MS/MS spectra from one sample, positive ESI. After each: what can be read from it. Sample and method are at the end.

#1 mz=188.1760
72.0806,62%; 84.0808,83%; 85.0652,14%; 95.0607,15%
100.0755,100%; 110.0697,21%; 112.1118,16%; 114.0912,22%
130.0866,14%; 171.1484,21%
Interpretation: Level 3: C9H21N3O | [M+H]+ | N1-Acetylspermidine or isomer | CC(=O)NCCCNCCCCN. (Carboximidic acids and derivatives). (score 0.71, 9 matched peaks). Elutes at 14 s.
Peak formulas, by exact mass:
  m/z 72.0806 C4H10N+ (loss of C5H12N2O)
  m/z 84.0808 C5H10N+ (loss of C4H12N2O)
  m/z 100.0755 C5H10NO+ (loss of C4H12N2)
  m/z 112.1118 C7H14N+ (loss of C2H8N2O)
  m/z 114.0912 C6H12NO+ (loss of C3H10N2)
  m/z 171.1484 C9H19N2O+ (loss of NH3)

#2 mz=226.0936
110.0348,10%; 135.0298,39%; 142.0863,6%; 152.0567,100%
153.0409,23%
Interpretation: C8H11N5O3, seen as [M+H]+. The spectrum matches Acyclovir, Nc1nc2c(ncn2COCCO)c(=O)[nH]1 (MSI level 2). Belongs to Organoheterocyclic compounds / Imidazopyrimidines. Elutes at 15 s.
Peak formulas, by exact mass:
  m/z 110.0348 C4H4N3O+ (loss of C4H8N2O2)
  m/z 135.0298 C5H3N4O+ (loss of C3H9NO2)
  m/z 152.0567 C5H6N5O+ protonated guanine
  m/z 153.0409 C5H5N4O2+ (loss of C3H7NO)

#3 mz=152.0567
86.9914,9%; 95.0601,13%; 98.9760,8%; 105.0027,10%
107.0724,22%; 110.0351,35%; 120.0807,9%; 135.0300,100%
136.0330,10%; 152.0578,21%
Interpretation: Composition C5H6N5O+; not identified further. Class: Imidazopyrimidines. Possibly formed in the source. Elutes at 16 s.
Peak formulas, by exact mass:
  m/z 110.0351 C4H4N3O+ (loss of CH2N2)
  m/z 135.0300 C5H3N4O+ (loss of NH3)
  m/z 152.0578 precursor

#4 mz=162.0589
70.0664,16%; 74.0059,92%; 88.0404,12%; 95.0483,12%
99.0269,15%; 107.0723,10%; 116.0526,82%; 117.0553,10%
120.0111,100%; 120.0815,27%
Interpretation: Ion C6H12NO2S+, likely [M+H]+ of C6H11NO2S; structure open. Class: Carboxylic acids and derivatives. Elutes at 21 s.
Peak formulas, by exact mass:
  m/z 74.0059 C2H4NS+ (loss of C4H8O2)
  m/z 88.0404 C3H6NO2+ (loss of C3H6S)
  m/z 95.0483 C6H7O+ (loss of H5NOS)
  m/z 99.0269 C5H7S+ (loss of CH5NO2)
  m/z 116.0526 C5H10NS+ (loss of CH2O2)
  m/z 120.0111 C3H6NO2S+ (loss of C3H6)
Candidates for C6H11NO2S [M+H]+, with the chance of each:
  36% S-allyl-L-cysteine, C=CCSCC(N)C(=O)O
  64% none of these

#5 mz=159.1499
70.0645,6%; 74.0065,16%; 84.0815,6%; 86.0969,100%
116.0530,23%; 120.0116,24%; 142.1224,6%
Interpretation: Ion C8H19N2O+, likely [M+H]+ of C8H18N2O; structure open. Elutes at 21 s.
Peak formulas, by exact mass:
  m/z 70.0645 C4H8N+ (loss of C4H11NO)
  m/z 84.0815 C5H10N+ (loss of C3H9NO)
  m/z 86.0969 C5H12N+ (loss of C3H7NO)
  m/z 142.1224 C8H16NO+ (loss of NH3)
Candidates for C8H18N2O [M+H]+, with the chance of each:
  10% C3:0 Cadaverine, CCC(=O)NCCCCCN
  90% none of these

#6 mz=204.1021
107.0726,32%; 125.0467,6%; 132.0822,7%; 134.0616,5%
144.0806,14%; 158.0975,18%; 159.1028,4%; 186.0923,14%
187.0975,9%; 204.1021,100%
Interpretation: Composition C12H14NO2+; not identified further. Elutes at 27 s.
Peak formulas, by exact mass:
  m/z 107.0726 C7H9N+•
  m/z 125.0467 C6H7NO2+•
  m/z 144.0806 C10H10N+ (loss of C2H4O2)
  m/z 158.0975 C11H12N+ (loss of CH2O2)
  m/z 186.0923 C12H12NO+ (loss of H2O)
  m/z 204.1021 precursor
Candidates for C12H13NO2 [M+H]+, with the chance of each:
  11% Cc1ccc(Cc2ccc(CO)o2)cn1 (in silico)
  89% none of these

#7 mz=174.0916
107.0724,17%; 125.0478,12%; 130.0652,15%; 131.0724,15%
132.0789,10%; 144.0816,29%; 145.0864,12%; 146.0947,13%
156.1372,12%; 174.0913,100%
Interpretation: Composition C11H12NO+; not identified further. Elutes at 46 s.
Peak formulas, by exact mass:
  m/z 107.0724 C7H9N+•
  m/z 130.0652 C9H8N+ (loss of C2H4O)
  m/z 131.0724 C9H9N+•
  m/z 144.0816 C10H10N+ (loss of CH2O)
  m/z 174.0913 precursor
Candidates, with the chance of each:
  6% C[n+]1cccc(Cc2ccco2)c1 as [M]+ (in silico)
  4% 5-(furan-2-ylmethyl)-2-methylpyridine, Cc1ccc(Cc2ccco2)cn1 as [M+H]+
  90% none of these

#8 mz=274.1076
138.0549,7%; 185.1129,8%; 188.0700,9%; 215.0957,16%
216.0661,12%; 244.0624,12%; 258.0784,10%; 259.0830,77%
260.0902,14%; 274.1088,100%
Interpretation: Ion C15H16NO4+, likely [M+H]+ of C15H15NO4; structure open. Elutes at 49 s.
Peak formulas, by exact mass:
  m/z 138.0549 C7H8NO2+ (loss of C8H8O2)
  m/z 188.0700 C11H10NO2+ (loss of C4H6O2)
  m/z 216.0661 C12H10NO3+ (loss of C3H6O)
  m/z 259.0830 C14H13NO4+•
  m/z 260.0902 C14H14NO4+ (loss of CH2)
  m/z 274.1088 precursor

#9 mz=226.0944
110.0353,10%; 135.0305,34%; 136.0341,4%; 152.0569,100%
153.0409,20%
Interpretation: Level 2: Acyclovir | C8H11N5O3 | [M+H]+ | Nc1nc2c(ncn2COCCO)c(=O)[nH]1. Compound class: Organoheterocyclic compounds > Imidazopyrimidines. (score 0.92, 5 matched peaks). Elutes at 53 s.
Peak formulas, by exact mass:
  m/z 110.0353 C4H4N3O+ (loss of C4H8N2O2)
  m/z 135.0305 C5H3N4O+ (loss of C3H9NO2)
  m/z 152.0569 C5H6N5O+ protonated guanine
  m/z 153.0409 C5H5N4O2+ (loss of C3H7NO)

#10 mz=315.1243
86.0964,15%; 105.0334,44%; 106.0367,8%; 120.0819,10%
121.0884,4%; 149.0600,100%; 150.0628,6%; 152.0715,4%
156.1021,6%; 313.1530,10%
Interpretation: Not annotated. Elutes at 132 s.

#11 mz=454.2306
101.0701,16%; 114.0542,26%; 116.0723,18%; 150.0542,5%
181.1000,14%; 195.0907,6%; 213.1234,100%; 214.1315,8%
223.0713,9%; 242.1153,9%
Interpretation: Ion C20H32N5O7+, likely [M+H]+ of C20H31N5O7; structure open. Elutes at 140 s.
Peak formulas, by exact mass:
  m/z 101.0701 C4H9N2O+
  m/z 114.0542 C5H8NO2+
  m/z 150.0542 C8H8NO2+
  m/z 195.0907 C13H11N2+
  m/z 213.1234 C10H17N2O3+
  m/z 223.0713 C10H11N2O4+
Candidates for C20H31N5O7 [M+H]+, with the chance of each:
  20% CC(=O)NC(C)C(=O)NC(CCC(N)=O)C(=O)N1CCCC1C(=O)N1CCCC1C(=O)O (in silico)
  80% none of these

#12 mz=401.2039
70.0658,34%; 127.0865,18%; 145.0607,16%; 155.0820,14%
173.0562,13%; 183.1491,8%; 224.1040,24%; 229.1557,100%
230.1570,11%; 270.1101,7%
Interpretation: Ion C17H29N4O7+, likely [M+H]+ of C17H28N4O7; structure open. Class: Polypeptides. Elutes at 151 s.
Peak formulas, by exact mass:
  m/z 70.0658 C4H8N+
  m/z 127.0865 C6H11N2O+
  m/z 145.0607 C5H9N2O3+
  m/z 155.0820 C7H11N2O2+
  m/z 173.0562 C6H9N2O4+
  m/z 183.1491 C10H19N2O+
  m/z 224.1040 C10H14N3O3+ (loss of C7H15NO4)
  m/z 229.1557 C11H21N2O3+ (loss of C6H8N2O4)
Candidates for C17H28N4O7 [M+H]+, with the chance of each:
  9% CCC(C)C(NC(=O)C1CCCN1C(=O)CNC(=O)C(N)CC(=O)O)C(=O)O (in silico)
  4% CC(C)CC(NC(=O)C1CCCN1C(=O)CNC(=O)C(N)CC(=O)O)C(=O)O (in silico)
  87% none of these

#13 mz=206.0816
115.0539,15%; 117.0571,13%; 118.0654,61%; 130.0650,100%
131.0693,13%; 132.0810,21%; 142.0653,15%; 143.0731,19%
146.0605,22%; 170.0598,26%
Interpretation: Putatively Indolelactic acid (C11H11NO3, [M+H]+): O=C(O)C(O)Cc1c[nH]c2ccccc12. Belongs to Indoles and derivatives. Elutes at 174 s.
Peak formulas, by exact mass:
  m/z 115.0539 C9H7+ (loss of C2H5NO3)
  m/z 117.0571 C8H7N+•
  m/z 118.0654 C8H8N+ from *c1c[nH]c2ccccc12
  m/z 130.0650 C9H8N+ indolylmethyl (quinolinium)
  m/z 132.0810 C9H10N+ from *Cc1c[nH]c2ccccc12
  m/z 142.0653 C10H8N+ (loss of CH2O2 + H2O)
  m/z 143.0731 C10H9N+•
  m/z 146.0605 C9H8NO+ (loss of C2H4O2)
  m/z 170.0598 C11H8NO+ (loss of 2 H2O)

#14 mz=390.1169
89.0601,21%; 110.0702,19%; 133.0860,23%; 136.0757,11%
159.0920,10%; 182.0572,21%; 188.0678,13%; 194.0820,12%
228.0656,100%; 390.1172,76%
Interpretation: Ion C17H21NNaO8+, likely [M+Na]+ of C17H21NO8; structure open. Class: Indoles and derivatives. This ion alone may not settle the call. Elutes at 174 s.
Peak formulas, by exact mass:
  m/z 89.0601 C4H9O2+
  m/z 133.0860 C6H13O3+
  m/z 136.0757 C8H10NO+
  m/z 182.0572 C10H9NNaO+
  m/z 188.0678 C9H11NNaO2+
  m/z 194.0820 C10H12NO3+ (loss of C7H9NaO5)
  m/z 228.0656 C13H10NO3+ (loss of C4H11NaO5)
  m/z 390.1172 precursor

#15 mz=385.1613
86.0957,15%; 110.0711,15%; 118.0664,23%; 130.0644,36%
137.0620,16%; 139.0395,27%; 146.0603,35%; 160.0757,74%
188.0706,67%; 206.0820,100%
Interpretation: Ion C17H25N2O8+, likely [M+NH4]+ of C17H21NO8; structure open. Class: Indoles and derivatives. Elutes at 175 s.
Peak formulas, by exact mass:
  m/z 86.0957 C5H12N+
  m/z 130.0644 C9H8N+
  m/z 139.0395 C7H7O3+
  m/z 146.0603 C9H8NO+
  m/z 160.0757 C10H10NO+
  m/z 188.0706 C11H10NO2+ (loss of C6H15NO6)
  m/z 206.0820 C11H12NO3+ (loss of C6H13NO5)
Candidates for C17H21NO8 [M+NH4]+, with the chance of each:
  12% O=C(O)C(Cc1c[nH]c2ccccc12)OC1OC(CO)C(O)C(O)C1O (in silico)
  88% none of these

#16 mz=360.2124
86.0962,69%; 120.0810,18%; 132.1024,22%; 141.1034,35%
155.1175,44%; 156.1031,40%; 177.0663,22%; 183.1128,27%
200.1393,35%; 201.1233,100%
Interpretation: Ion C16H30N3O6+, likely [M+H]+ of C16H29N3O6; structure open. Elutes at 186 s.
Peak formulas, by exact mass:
  m/z 86.0962 C5H12N+
  m/z 120.0810 C8H10N+
  m/z 132.1024 C6H14NO2+
  m/z 155.1175 C8H15N2O+
  m/z 177.0663 C9H9N2O2+ (loss of C7H21NO4)
  m/z 183.1128 C9H15N2O2+ (loss of C7H15NO4)
  m/z 200.1393 C9H18N3O2+ (loss of C7H12O4)
  m/z 201.1233 C9H17N2O3+ (loss of C7H13NO3)

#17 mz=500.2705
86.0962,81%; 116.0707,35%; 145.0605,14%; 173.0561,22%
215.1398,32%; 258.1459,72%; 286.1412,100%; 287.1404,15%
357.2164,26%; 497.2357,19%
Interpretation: Ion C22H38N5O8+, likely [M+H]+ of C22H37N5O8; structure open. Class: Polypeptides. Elutes at 189 s.
Peak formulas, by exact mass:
  m/z 86.0962 C5H12N+
  m/z 116.0707 C5H10NO2+
  m/z 145.0605 C5H9N2O3+
  m/z 173.0561 C6H9N2O4+
  m/z 215.1398 C10H19N2O3+
  m/z 258.1459 C11H20N3O4+
  m/z 357.2164 C21H29N2O3+ (loss of CH9N3O5)
Candidates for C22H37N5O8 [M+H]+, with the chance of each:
  12% CCC(C)C(NC(=O)CNC(=O)C(N)CC(=O)O)C(=O)NC(C(=O)N1CCCC1C(=O)O)C(C)C (in silico)
  88% none of these

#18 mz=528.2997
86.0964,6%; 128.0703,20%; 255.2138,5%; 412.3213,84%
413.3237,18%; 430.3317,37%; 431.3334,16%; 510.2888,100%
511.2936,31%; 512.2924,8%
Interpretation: Ion C27H46NO7S+, likely [M+H]+ of C27H45NO7S; structure open. Class: Steroids and steroid derivatives. Elutes at 214 s.
Peak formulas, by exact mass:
  m/z 86.0964 C5H12N+
  m/z 128.0703 C6H10NO2+
  m/z 255.2138 C16H31S+
  m/z 430.3317 C27H44NO3+ (loss of H2O4S)
  m/z 510.2888 C27H44NO6S+ (loss of H2O)

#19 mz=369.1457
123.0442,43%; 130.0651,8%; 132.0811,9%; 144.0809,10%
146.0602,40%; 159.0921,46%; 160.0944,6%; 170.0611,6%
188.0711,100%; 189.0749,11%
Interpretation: Ion C20H21N2O5+, likely [M+H]+ of C20H20N2O5; structure open. Class: Carboxylic acids and derivatives. Elutes at 230 s.
Peak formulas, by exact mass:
  m/z 123.0442 C7H7O2+
  m/z 130.0651 C9H8N+
  m/z 132.0811 C9H10N+
  m/z 144.0809 C10H10N+
  m/z 146.0602 C9H8NO+
  m/z 159.0921 C10H11N2+
  m/z 170.0611 C11H8NO+ (loss of C9H13NO4)
  m/z 188.0711 C11H10NO2+ (loss of C9H11NO3)
Candidates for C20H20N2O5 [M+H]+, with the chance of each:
  20% O=C(CCc1ccc(O)c(O)c1)NC(Cc1c[nH]c2ccccc12)C(=O)O (in silico)
  80% none of these

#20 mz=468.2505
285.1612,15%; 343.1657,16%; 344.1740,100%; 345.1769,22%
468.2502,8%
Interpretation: Composition C26H34N3O5+; not identified further. Possibly formed in the source. Elutes at 234 s.
Peak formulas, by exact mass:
  m/z 285.1612 C17H21N2O2+ (loss of C9H13NO3)
  m/z 343.1657 C19H23N2O4+ (loss of C7H11NO)
  m/z 344.1740 C19H24N2O4+•
  m/z 468.2502 precursor

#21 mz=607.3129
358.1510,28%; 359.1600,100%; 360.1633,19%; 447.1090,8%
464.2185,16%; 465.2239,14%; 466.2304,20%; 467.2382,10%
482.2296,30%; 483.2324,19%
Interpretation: Ion C33H43N4O7+, likely [M+H]+ of C33H42N4O7; structure open. Class: Tetrapyrroles and derivatives. Elutes at 236 s.
Peak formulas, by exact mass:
  m/z 358.1510 C19H22N2O5+•
  m/z 359.1600 C19H23N2O5+
  m/z 464.2185 C26H30N3O5+ (loss of C7H13NO2)
  m/z 465.2239 C26H31N3O5+•

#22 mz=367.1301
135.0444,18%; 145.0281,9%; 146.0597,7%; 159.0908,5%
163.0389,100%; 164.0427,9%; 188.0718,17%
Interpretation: Formula C20H18N2O5, ion [M+H]+. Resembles N-Caffeoyltryptophan (O=C(C=Cc1ccc(O)c(O)c1)NC(Cc1c[nH]c2ccccc12)C(=O)O) but not peak for peak; possibly an isomer. Belongs to Carboxylic acids and derivatives. Elutes at 242 s.
Peak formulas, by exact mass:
  m/z 135.0444 C8H7O2+
  m/z 145.0281 C9H5O2+
  m/z 146.0597 C9H8NO+
  m/z 159.0908 C10H11N2+
  m/z 163.0389 C9H7O3+
  m/z 188.0718 C11H10NO2+ (loss of C9H9NO3)

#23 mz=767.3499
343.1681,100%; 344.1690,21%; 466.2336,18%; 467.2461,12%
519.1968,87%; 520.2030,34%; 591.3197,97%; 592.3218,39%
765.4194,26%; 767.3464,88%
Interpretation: No annotation. Elutes at 242 s.

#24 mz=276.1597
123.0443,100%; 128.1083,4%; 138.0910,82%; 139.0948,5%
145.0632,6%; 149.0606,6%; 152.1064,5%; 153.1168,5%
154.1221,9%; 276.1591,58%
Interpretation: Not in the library, but it fragments like Piperanine (O=C(C=CCCc1ccc2c(c1)OCO2)N1CCCCC1) offset by -12.0000 = -C. 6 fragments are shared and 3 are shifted. That gives C16H21NO3 ([M+H]+). The link is tentative. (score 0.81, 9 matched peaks). Elutes at 256 s.
Peak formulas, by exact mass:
  m/z 123.0443 C7H7O2+ (loss of C9H15NO)
  m/z 138.0910 C8H12NO+ (loss of C8H10O2)
  m/z 149.0606 C9H9O2+ (loss of C7H13NO)
  m/z 152.1064 C9H14NO+ (loss of C7H8O2)
  m/z 154.1221 C9H16NO+ (loss of C7H6O2)
  m/z 276.1591 precursor

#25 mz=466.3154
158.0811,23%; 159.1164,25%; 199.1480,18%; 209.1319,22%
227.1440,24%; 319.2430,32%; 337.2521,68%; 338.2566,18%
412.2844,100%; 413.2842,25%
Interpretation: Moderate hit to glycocholic acid, CC(CCC(=O)NCC(=O)O)C1CCC2C3C(O)CC4CC(O)CCC4(C)C3CC(O)C12C; C26H43NO6 as [M+H]+. The formula is firmer than the structure. The isomer glycohyocholic acid (CC(CCC(=O)NCC(=O)O)C1CCC2C3C(O)C(O)C4CC(O)CCC4(C)C3CCC12C) fits about as well. Belongs to Lipids and lipid-like molecules > Steroids and steroid derivatives. Elutes at 291 s.
Peak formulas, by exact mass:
  m/z 158.0811 C7H12NO3+
  m/z 159.1164 C12H15+
  m/z 199.1480 C15H19+
  m/z 209.1319 C16H17+
  m/z 227.1440 C16H19O+
  m/z 319.2430 C24H31+ (loss of C2H13NO6)
  m/z 337.2521 C24H33O+ (loss of C2H11NO5)
  m/z 412.2844 C26H38NO3+ (loss of 3 H2O)

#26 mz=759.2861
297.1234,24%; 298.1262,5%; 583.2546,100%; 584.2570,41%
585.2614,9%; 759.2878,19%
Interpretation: Ion C39H43N4O12+, likely [M+H]+ of C39H42N4O12; structure open. Class: Tetrapyrroles and derivatives. Elutes at 291 s.
Peak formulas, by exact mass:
  m/z 297.1234 C17H17N2O3+
  m/z 759.2878 precursor

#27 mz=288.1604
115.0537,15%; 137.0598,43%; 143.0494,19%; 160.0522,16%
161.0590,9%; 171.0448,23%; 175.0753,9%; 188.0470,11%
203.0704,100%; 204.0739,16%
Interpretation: Composition C17H22NO3+; not identified further. Class: Phenols. Elutes at 292 s.
Peak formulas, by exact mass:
  m/z 115.0537 C9H7+ (loss of C8H15NO3)
  m/z 137.0598 C8H9O2+ (loss of C9H13NO)
  m/z 143.0494 C10H7O+ (loss of C7H15NO2)
  m/z 160.0522 C10H8O2+•
  m/z 161.0590 C10H9O2+ (loss of C7H13NO)
  m/z 171.0448 C11H7O2+ (loss of C6H15NO)
  m/z 175.0753 C11H11O2+ (loss of C6H11NO)
  m/z 188.0470 C11H8O3+•
  m/z 203.0704 C12H11O3+ (loss of C5H11N)

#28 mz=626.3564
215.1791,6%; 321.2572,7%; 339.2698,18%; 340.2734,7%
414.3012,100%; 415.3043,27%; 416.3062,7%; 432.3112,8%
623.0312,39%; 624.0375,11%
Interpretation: Ion C32H52NO11+, likely [M+H]+ of C32H51NO11; structure open. Class: Steroids and steroid derivatives. Elutes at 292 s.
Peak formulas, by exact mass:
  m/z 215.1791 C16H23+
  m/z 321.2572 C24H33+
  m/z 339.2698 C24H35O+
  m/z 414.3012 C26H40NO3+
  m/z 432.3112 C26H42NO4+ (loss of C6H10O7)
Candidates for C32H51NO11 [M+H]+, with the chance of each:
  23% Glycochenodeoxycholic acid 3-glucuronide, CC(CCC(=O)NCC(=O)O)C1CCC2C3C(O)CC4CC(OC5OC(C(=O)O)C(O)C(O)C5O)CCC4(C)C3CCC12C
  13% CC(CCC(=O)NCC(=O)O)C1CCC2C3CCC4CC(OC5OC(C(=O)O)C(O)C(O)C5O)CCC4(C)C3CC(O)C12C (in silico)
  64% none of these

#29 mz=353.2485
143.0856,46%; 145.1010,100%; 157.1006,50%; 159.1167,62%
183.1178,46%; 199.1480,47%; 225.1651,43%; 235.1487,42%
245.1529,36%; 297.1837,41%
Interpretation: Composition C24H33O2+; not identified further. Elutes at 296 s.
Peak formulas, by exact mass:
  m/z 143.0856 C11H11+
  m/z 145.1010 C11H13+
  m/z 157.1006 C12H13+ (loss of C12H20O2)
  m/z 159.1167 C12H15+ (loss of C12H18O2)
  m/z 183.1178 C14H15+ (loss of C10H18O2)
  m/z 199.1480 C15H19+ (loss of C9H14O2)
  m/z 225.1651 C17H21+ (loss of C7H12O2)
  m/z 235.1487 C18H19+ (loss of C6H14O2)
  m/z 245.1529 C16H21O2+ (loss of C8H12)
  m/z 297.1837 C20H25O2+ (loss of C4H8)

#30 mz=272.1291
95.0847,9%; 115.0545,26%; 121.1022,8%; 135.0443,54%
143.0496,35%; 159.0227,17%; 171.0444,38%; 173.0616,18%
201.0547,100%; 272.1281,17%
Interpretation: [M+H]+ of C16H17NO3. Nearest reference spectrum Piperyline, O=C(C=CC=Cc1ccc2c(c1)OCO2)N1CCCC1; the fit is partial, so an isomer is as likely. Belongs to Benzodioxoles. Elutes at 307 s.
Peak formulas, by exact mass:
  m/z 115.0545 C9H7+ (loss of C7H11NO3)
  m/z 135.0443 C8H7O2+ (loss of C8H11NO)
  m/z 143.0496 C10H7O+ (loss of C6H11NO2)
  m/z 171.0444 C11H7O2+ (loss of C5H11NO)
  m/z 201.0547 C12H9O3+ (loss of C4H9N)
  m/z 272.1281 precursor

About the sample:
Species: Homo sapiens
MS platform: maXis
Preparation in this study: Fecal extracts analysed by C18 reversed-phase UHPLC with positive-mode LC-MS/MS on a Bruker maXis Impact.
This injection: material: feces; time: post supplementation; method: C18 RP-UHPLC, positive mode, Bruker maXis Impact; treatment: ketone supplementation with ketogenic diet
Data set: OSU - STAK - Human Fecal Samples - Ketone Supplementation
Keywords: fecal, ketone, human
